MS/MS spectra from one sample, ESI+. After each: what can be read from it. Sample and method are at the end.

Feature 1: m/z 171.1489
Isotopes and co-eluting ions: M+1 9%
++++ (>60%): m/z 46.0651 [C2H8N+ (C7H11NO lost)]; 72.0445 [C3H6NO+ (C6H13N lost)]; 171.1499 [C9H19N2O+ (precursor)]
+++ (25-60%): m/z 48.0157; 55.0544 [C4H7+ (C5H12N2O lost)]; 83.0853 [C6H11+ (*C1CCCCC1)]; 89.0710 [C3H9N2O+ (C6H10 lost)]
Best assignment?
Best structure, with high confidence: 3-Cyclohexyl-1,1-dimethylurea, CN(C)C(=O)NC1CCCCC1 (C9H18N2O, [M+H]+). Likely class: Organic carbonic acids and derivatives. Retention 547 s. Collision energy 50.
Ranked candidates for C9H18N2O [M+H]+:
3-Cyclohexyl-1,1-dimethylurea, CN(C)C(=O)NC1CCCCC1 (92%)
not listed (8%)

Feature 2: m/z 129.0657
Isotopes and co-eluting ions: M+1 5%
++++ (>60%): m/z 83.0602 [C4H7N2+ (CH2O2 lost)]
+++ (25-60%): m/z 129.0658 [C5H9N2O2+ (precursor)]
++ (5-25%): m/z 58.0650 [C3H8N+ (C2HNO2 lost)]; 112.0996
What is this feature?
Likely formula C5H8N2O2 ([M+H]+, ion C5H9N2O2+). Likely class: Carboxylic acids and derivatives. Retention 548 s. Collision energy 50.

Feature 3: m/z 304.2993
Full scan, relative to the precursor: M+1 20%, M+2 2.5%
++++ (>60%): m/z 91.0541 [C7H7+]
+++ (25-60%): m/z 58.0651 [C3H8N+]; 212.2365 [C14H30N+ (C7H8 lost)]; 304.2995 [C21H38N+ (precursor)]
+ (<5%): m/z 75.8835; 164.8513
Annotation?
Benzododecinium, CCCCCCCCCCCC[N+](C)(C)Cc1ccccc1 or a close isomer (C21H38N, [M]+). Likely class: Benzene and substituted derivatives. Retention 548 s. Collision energy 50.
Ranked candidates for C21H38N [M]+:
Benzododecinium, CCCCCCCCCCCC[N+](C)(C)Cc1ccccc1 (97%)
not listed (3%)

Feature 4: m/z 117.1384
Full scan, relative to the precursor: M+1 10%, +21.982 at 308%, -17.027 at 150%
++++ (>60%): m/z 58.0651 [C3H8N+ (C3H9N lost)]; 100.1121 [C6H14N+ (NH3 lost)]
+++ (25-60%): m/z 72.0809 [C4H10N+ (C2H7N lost)]
++ (5-25%): m/z 70.0557; 71.0687; 117.1389 [C6H17N2+ (precursor)]
What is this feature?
Likely formula C6H16N2 ([M+H]+, ion C6H17N2+). Likely class: Organonitrogen compounds. Retention 549 s. Collision energy 50.

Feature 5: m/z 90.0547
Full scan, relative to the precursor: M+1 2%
++++ (>60%): m/z 44.0494 [C2H6N+ (CH2O2 lost)]
++ (5-25%): m/z 72.0807; 90.0551 [C3H8NO2+ (precursor)]
Identity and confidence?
Composition C3H8NO2+; not identified further. Likely class: Carboxylic acids and derivatives. May be an in-source fragment. Retention 549 s. Collision energy 50.

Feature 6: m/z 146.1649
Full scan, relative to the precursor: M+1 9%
++++ (>60%): m/z 72.0807 [C4H10N+ (*CCCCN)]
++ (5-25%): m/z 58.0651 [C3H8N+ (C4H12N2 lost)]; 84.0809; 112.1119; 146.1655 [C7H20N3+ (precursor)]
+ (<5%): m/z 75.0915 [C3H11N2+ (C4H9N lost)]; 129.1388 [C7H17N2+ (NH3 lost)]
Annotation?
[M+H]+ of spermidine (C7H19N3); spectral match. NCCCCNCCCN. (Organonitrogen compounds). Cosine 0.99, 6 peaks. Retention 549 s. Collision energy 50.

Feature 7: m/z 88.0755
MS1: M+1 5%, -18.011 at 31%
++++ (>60%): m/z 70.0649 [C4H8N+ (H2O lost)]; 88.0754 [C4H10NO+ (precursor)]
++ (5-25%): m/z 43.0177 [C2H3O+ (C2H7N lost)]; 43.0544 [C3H7+ (CH3NO lost)]
Annotation?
Likely formula C4H9NO ([M+H]+, ion C4H10NO+). Retention 549 s. Collision energy 50.

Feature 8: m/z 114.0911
++++ (>60%): m/z 44.0494 [C2H6N+ (C4H6O lost)]
++ (5-25%): m/z 58.0650 [C3H8N+ (C3H4O lost)]; 70.0650 [C4H8N+ (C2H4O lost)]; 72.0809 [C4H10N+ (C2H2O lost)]; 86.0600 [C4H8NO+ (C2H4 lost)]; 86.0712; 114.0912 [C6H12NO+ (precursor)]
+ (<5%): m/z 74.9076; 88.9550; 100.8826
Best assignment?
Composition C6H12NO+; not identified further. Retention 549 s. Collision energy 50.

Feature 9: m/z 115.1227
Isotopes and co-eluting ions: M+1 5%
++++ (>60%): m/z 72.0807 [C4H10N+ (C2H5N lost)]
++ (5-25%): m/z 44.0494 [C2H6N+ (C4H9N lost)]; 55.0540 [C4H7+ (C2H8N2 lost)]; 70.0654 [C4H8N+ (C2H7N lost)]; 98.0962 [C6H12N+ (NH3 lost)]; 115.1229 [C6H15N2+ (precursor)]
Annotation?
Likely formula C6H14N2 ([M+H]+, ion C6H15N2+). Retention 550 s. Collision energy 50.
Ranked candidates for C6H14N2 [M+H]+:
2,4,5-trimethylimidazolidine, CC1NC(C)C(C)N1 (5%)
2-methyl-1,3-diazepane, CC1NCCCCN1 (4%)
N'-ethenylbutane-1,4-diamine, C=CNCCCCN (4%)
2-(aziridin-1-yl)-2-methylpropan-1-amine, CC(C)(CN)N1CC1 (3%)
not listed (84%)

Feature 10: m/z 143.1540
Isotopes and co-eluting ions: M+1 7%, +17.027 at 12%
++++ (>60%): m/z 100.1121 [C6H14N+ (C2H5N lost)]
+++ (25-60%): m/z 72.0808 [C4H10N+ (C4H9N lost)]
++ (5-25%): m/z 55.0542 [C4H7+ (C4H12N2 lost)]; 60.0777; 60.9231; 121.9857
Which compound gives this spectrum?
Composition C8H19N2+; not identified further. Retention 550 s. Collision energy 50.

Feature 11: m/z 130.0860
++++ (>60%): m/z 57.0698 [C4H9+ (C2H3NO2 lost)]; 84.0807 [C5H10N+ (CH2O2 lost)]
+++ (25-60%): m/z 74.0964 [C4H12N+ (C2O2 lost)]; 130.0867 [C6H12NO2+ (precursor)]
++ (5-25%): m/z 41.0385 [C3H5+ (C3H7NO2 lost)]; 46.9971; 52.9658; 84.0637
What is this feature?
Likely formula C6H11NO2 ([M+H]+, ion C6H12NO2+). Retention 550 s. Collision energy 50.
Ranked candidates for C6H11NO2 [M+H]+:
Pipecolic acid, O=C(O)C1CCCCN1 (21%)
2-imino-4-methylpentanoic acid, CC(C)CC(=N)C(=O)O (3%)
not listed (76%)

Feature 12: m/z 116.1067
++++ (>60%): m/z 70.0650 [C4H8N+ (C2H6O lost)]
++ (5-25%): m/z 72.0808 [C4H10N+ (C2H4O lost)]; 73.0839; 98.0964 [C6H12N+ (H2O lost)]; 116.1067 [C6H14NO+ (precursor)]
+ (<5%): m/z 40.0462
What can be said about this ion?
Composition C6H14NO+; not identified further. Retention 550 s. Collision energy 50.

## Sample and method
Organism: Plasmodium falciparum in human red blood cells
MS platform: Thermo Orbitrap Exploris 240
Treatment: vehicle (DMSO)
Material: red blood cells
Strain: PfD7-GFP
Health: infected
Time: 12 h
This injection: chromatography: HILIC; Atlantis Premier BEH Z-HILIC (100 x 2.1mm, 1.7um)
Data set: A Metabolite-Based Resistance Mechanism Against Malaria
